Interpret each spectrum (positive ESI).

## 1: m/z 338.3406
338.341	100	C22H44NO+ (precursor)
303.304	41	C22H39+ (H2O + NH3 lost)
321.314	38	C22H41O+ (NH3 lost)
97.101	28	C7H13+
111.116	19	C8H15+
135.117	18	C10H15+
114.091	18	C6H12NO+
149.132	18	C11H17+
95.085	15	C7H11+
128.107	15	C7H14NO+
109.101	15	C8H13+
121.101	13	C9H13+
163.148	12	C12H19+
142.122	12	C8H16NO+
100.075	11	C5H10NO+
123.116	11	C9H15+
111.080	9	C7H11O+
156.138	9	C9H18NO+
Best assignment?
Likely formula C22H43NO ([M+H]+, ion C22H44NO+). Likely class: Fatty Acyls. Confidence 0.97. RT 15.1 min.

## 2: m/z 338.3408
338.341	100	C22H44NO+ (precursor)
303.304	33	C22H39+ (H2O + NH3 lost)
321.314	31	C22H41O+ (NH3 lost)
97.101	22	C7H13+
111.116	15	C8H15+
135.117	14	C10H15+
114.091	14	C6H12NO+
149.132	13	C11H17+
95.085	13	C7H11+
128.107	12	C7H14NO+
109.101	11	C8H13+
121.101	10	C9H13+
163.148	9	C12H19+
142.122	8	C8H16NO+
100.075	8	C5H10NO+
123.117	8	C9H15+
156.138	7	C9H18NO+
111.080	7	C7H11O+
What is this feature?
Likely formula C22H43NO ([M+H]+, ion C22H44NO+). Confidence 0.97. RT 14.4 min.

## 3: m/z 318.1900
99.044	100	C5H7O2+
157.085	56	C8H13O3+
97.064	41	C6H9O+
115.075	37	C6H11O2+
318.188	22	C15H28NO6+ (precursor)
101.059	16	C5H9O2+
113.059	14	C6H9O2+
141.091	8	C8H13O2+
123.080	7	C8H11O+
109.065	7	C7H9O+
145.049	7	C6H9O4+
95.085	6	C7H11+
169.085	6	C9H13O3+
111.080	5	C7H11O+
137.096	5	C9H13O+
127.075	5	C7H11O2+
143.070	4	C7H11O3+
165.090	4	C10H13O2+
Annotation?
Composition C15H28NO6+; not identified further. Confidence 0.99. RT 15.1 min.

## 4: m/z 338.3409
338.341	100	C22H44NO+ (precursor)
303.304	38	C22H39+ (H2O + NH3 lost)
321.314	35	C22H41O+ (NH3 lost)
97.101	25	C7H13+
135.117	18	C10H15+
111.116	17	C8H15+
114.091	17	C6H12NO+
95.085	16	C7H11+
149.132	16	C11H17+
128.107	14	C7H14NO+
109.101	14	C8H13+
121.101	13	C9H13+
163.148	12	C12H19+
142.122	11	C8H16NO+
123.116	11	C9H15+
100.075	10	C5H10NO+
125.096	9	C8H13O+
111.080	9	C7H11O+
What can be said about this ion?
Likely formula C22H43NO ([M+H]+, ion C22H44NO+). Likely class: Fatty Acyls. Confidence 0.97. RT 14.6 min.

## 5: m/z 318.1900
99.044	100	C5H7O2+
157.085	66	C8H13O3+
97.064	43	C6H9O+
115.075	36	C6H11O2+
318.189	24	C15H28NO6+ (precursor)
101.059	15	C5H9O2+
113.059	13	C6H9O2+
141.091	9	C8H13O2+
95.085	7	C7H11+
301.166	7
169.086	6	C9H13O3+
111.080	6	C7H11O+
137.096	6	C9H13O+
125.060	5	C7H9O2+
109.065	5	C7H9O+
123.080	5	C8H11O+
109.101	5	C8H13+
111.044	5	C6H7O2+
Identity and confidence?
Composition C15H28NO6+; not identified further. Confidence 0.99. RT 13.7 min.

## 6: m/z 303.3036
303.304	100	C22H39+ (precursor)
135.117	15	C10H15+
149.132	12	C11H17+
121.101	9	C9H13+
163.148	7	C12H19+
95.085	5	C7H11+
177.163	4	C13H21+
109.101	4	C8H13+
107.085	4	C8H11+
191.179	3	C14H23+
247.242	3	C18H31+ (C4H8 lost)
123.117	3	C9H15+
205.195	3	C15H25+ (C7H14 lost)
219.210	3	C16H27+ (C6H12 lost)
233.226	2	C17H29+ (C5H10 lost)
93.069	2	C7H9+
137.132	2	C10H17+
221.226	2	C16H29+ (C6H10 lost)
Best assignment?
Composition C22H39+; not identified further. May be an in-source fragment. Confidence 1.00. RT 14.0 min.

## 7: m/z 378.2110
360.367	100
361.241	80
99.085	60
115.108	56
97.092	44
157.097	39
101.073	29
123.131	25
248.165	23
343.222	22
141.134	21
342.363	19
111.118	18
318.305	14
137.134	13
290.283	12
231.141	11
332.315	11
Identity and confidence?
No confident match or formula. RT 14.8 min.

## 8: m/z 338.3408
338.341	100	C22H44NO+ (precursor)
321.314	34	C22H41O+ (NH3 lost)
303.304	34	C22H39+ (H2O + NH3 lost)
97.101	16	C7H13+
135.117	13	C10H15+
111.116	12	C8H15+
149.132	11	C11H17+
114.091	10	C6H12NO+
128.107	10	C7H14NO+
95.085	10
109.101	9	C8H13+
163.148	8	C12H19+
142.122	8	C8H16NO+
121.101	7	C9H13+
123.116	7	C9H15+
156.138	6	C9H18NO+
100.075	6
177.163	6	C13H21+
Annotation?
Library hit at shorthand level: FA 22:1 amide | C22H43NO | [M+H]+. RT 14.1 min.

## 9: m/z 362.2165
99.044	100	C5H7O2+
113.059	75	C6H9O2+
97.064	75	C6H9O+
101.059	45	C5H9O2+
132.138	32
131.070	28	C6H11O3+
123.080	27	C8H11O+
95.085	26	C7H11+
115.075	26	C6H11O2+
157.085	24	C8H13O3+
141.091	20	C8H13O2+
111.081	17	C7H11O+
127.075	14	C7H11O2+
123.117	14	C9H15+
239.728	13
161.162	12
189.014	12
184.796	12
What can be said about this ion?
Composition C17H32NO7+; not identified further. Confidence 0.97. RT 14.6 min.

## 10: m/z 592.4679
104.107	100	C5H14NO+
592.469	59	C32H67NO6P+ (precursor)
184.073	21	C5H15NO4P+
125.000	4
574.456	1
Annotation?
[M+H]+ of LPC O-24:1, C32H66NO6P. Confidence 0.94. RT 14.8 min.

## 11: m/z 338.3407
338.341	100	C22H44NO+ (precursor)
303.304	34	C22H39+ (H2O + NH3 lost)
321.314	34	C22H41O+ (NH3 lost)
97.101	15	C7H13+
135.117	12	C10H15+
111.116	12	C8H15+
149.132	11	C11H17+
114.091	10	C6H12NO+
95.085	10
128.107	10	C7H14NO+
109.101	9	C8H13+
163.148	8	C12H19+
121.101	8	C9H13+
142.122	7	C8H16NO+
156.138	7	C9H18NO+
123.117	7	C9H15+
100.075	6
111.080	5
What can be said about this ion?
Lipid FA 22:1 amide (C22H43NO, [M+H]+), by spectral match. RT 14.3 min.

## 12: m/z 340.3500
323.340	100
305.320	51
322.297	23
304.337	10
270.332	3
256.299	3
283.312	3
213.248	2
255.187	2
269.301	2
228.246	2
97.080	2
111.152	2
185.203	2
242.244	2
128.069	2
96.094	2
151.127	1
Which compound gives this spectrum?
Unknown. RT 14.0 min.

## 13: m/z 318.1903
99.044	100	C5H7O2+
157.086	47	C8H13O3+
97.064	43	C6H9O+
115.075	36	C6H11O2+
101.059	13	C5H9O2+
113.060	10	C6H9O2+
111.044	8	C6H7O2+
95.085	8	C7H11+
141.091	7	C8H13O2+
123.080	7	C8H11O+
318.191	7	C15H28NO6+ (precursor)
145.049	7	C6H9O4+
109.064	6	C7H9O+
169.086	5	C9H13O3+
125.060	5	C7H9O2+
137.096	5	C9H13O+
111.080	5	C7H11O+
199.131	4	C11H19O3+
Annotation?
Composition C15H28NO6+; not identified further. Confidence 0.99. RT 13.5 min.

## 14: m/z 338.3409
338.341	100	C22H44NO+ (precursor)
321.314	34	C22H41O+ (NH3 lost)
303.304	33	C22H39+ (H2O + NH3 lost)
97.101	15	C7H13+
135.117	13	C10H15+
149.132	11	C11H17+
111.116	11	C8H15+
114.091	11	C6H12NO+
95.085	10
109.101	9	C8H13+
128.107	9	C7H14NO+
163.148	8	C12H19+
142.122	7	C8H16NO+
121.101	7	C9H13+
156.138	7	C9H18NO+
123.116	6	C9H15+
100.075	6
125.096	6
What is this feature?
Lipid FA 22:1 amide (C22H43NO, [M+H]+), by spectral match. RT 14.8 min.

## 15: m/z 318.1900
99.044	100	C5H7O2+
157.086	61	C8H13O3+
97.064	40	C6H9O+
115.075	35	C6H11O2+
318.189	24	C15H28NO6+ (precursor)
101.059	16	C5H9O2+
113.059	11	C6H9O2+
141.090	9	C8H13O2+
123.080	8	C8H11O+
169.085	7	C9H13O3+
109.064	6	C7H9O+
111.044	6	C6H7O2+
137.096	6	C9H13O+
95.085	5	C7H11+
127.075	5	C7H11O2+
203.091	5	C9H15O5+
109.101	4	C8H13+
145.049	4	C6H9O4+
What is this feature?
Composition C15H28NO6+; not identified further. Confidence 0.99. RT 14.2 min.

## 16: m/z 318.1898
99.044	100	C5H7O2+
97.064	43	C6H9O+
157.085	40	C8H13O3+
115.075	31	C6H11O2+
101.059	16	C5H9O2+
113.059	11	C6H9O2+
141.091	7	C8H13O2+
109.064	7	C7H9O+
111.080	6	C7H11O+
95.085	6	C7H11+
123.081	5	C8H11O+
153.090	5	C9H13O2+
111.044	5	C6H7O2+
145.049	5	C6H9O4+
137.096	5	C9H13O+
125.059	5	C7H9O2+
169.085	4	C9H13O3+
203.092	4
What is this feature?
Composition C15H28NO6+; not identified further. Confidence 0.98. RT 13.8 min.

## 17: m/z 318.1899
99.044	100	C5H7O2+
157.085	40	C8H13O3+
97.064	38	C6H9O+
115.075	34	C6H11O2+
101.059	15	C5H9O2+
318.192	9	C15H28NO6+ (precursor)
113.060	8	C6H9O2+
141.090	8	C8H13O2+
123.080	7	C8H11O+
95.085	7	C7H11+
145.049	6	C6H9O4+
169.086	6	C9H13O3+
109.101	5	C8H13+
109.064	4	C7H9O+
125.059	4
137.095	4
203.091	4
199.132	3
Best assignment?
Likely formula C15H24O6 ([M+NH4]+, ion C15H28NO6+). Confidence 0.93. RT 13.1 min.

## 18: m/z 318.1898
99.044	100	C5H7O2+
157.085	44	C8H13O3+
97.064	42	C6H9O+
115.075	31	C6H11O2+
101.059	11	C5H9O2+
113.059	8	C6H9O2+
123.080	8	C8H11O+
141.091	7	C8H13O2+
318.191	6	C15H28NO6+ (precursor)
169.085	6	C9H13O3+
111.043	6	C6H7O2+
125.059	5	C7H9O2+
95.085	5	C7H11+
109.065	5	C7H9O+
145.049	5	C6H9O4+
137.096	5	C9H13O+
165.091	4	C10H13O2+
111.080	4
What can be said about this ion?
Composition C15H28NO6+; not identified further. Confidence 0.99. RT 13.4 min.

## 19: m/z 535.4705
535.471	100	C34H63O4+ (precursor)
109.101	31	C8H13+
95.085	30	C7H11+
121.101	23	C9H13+
209.190	22	C14H25O+
135.117	19	C10H15+
97.101	16	C7H13+
123.117	15	C9H15+
191.179	13	C14H23+
253.252	10	C17H33O+
111.117	8	C8H15+
149.132	6	C11H17+
107.085	6	C8H11+
93.069	6	C7H9+
137.132	4	C10H17+
111.080	2	C7H11O+
235.242	2	C17H31+
151.148	2	C11H19+
Which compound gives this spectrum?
Composition C34H63O4+; not identified further. Confidence 0.95. RT 13.7 min.

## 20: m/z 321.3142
321.314	100	C22H41O+ (precursor)
303.304	20	C22H39+ (H2O lost)
97.101	10	C7H13+
109.101	8	C8H13+
95.085	8	C7H11+
111.116	7	C8H15+
123.116	6	C9H15+
135.117	5	C10H15+
149.132	5	C11H17+
121.101	4	C9H13+
137.132	3	C10H17+
163.148	3	C12H19+
125.132	3	C9H17+
151.148	2	C11H19+
177.164	2	C13H21+
111.080	2	C7H11O+
205.195	1	C15H25+
233.226	1	C17H29+ (C5H12O lost)
Which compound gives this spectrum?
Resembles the [M+H-H2O]+ spectrum of Lactobacillic acid (CCCCCCC1CC1CCCCCCCCCC(=O)O, m/z 279.2682); the precursor differs by +C3H6. (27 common, 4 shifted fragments) That gives C22H41O+. RT 14.1 min.

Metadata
Species: Homo sapiens
Mass spectrometer: LTQ Velos ETD
Method: LC-MS/MS lipidomics, positive mode
Material: blood plasma
Dataset: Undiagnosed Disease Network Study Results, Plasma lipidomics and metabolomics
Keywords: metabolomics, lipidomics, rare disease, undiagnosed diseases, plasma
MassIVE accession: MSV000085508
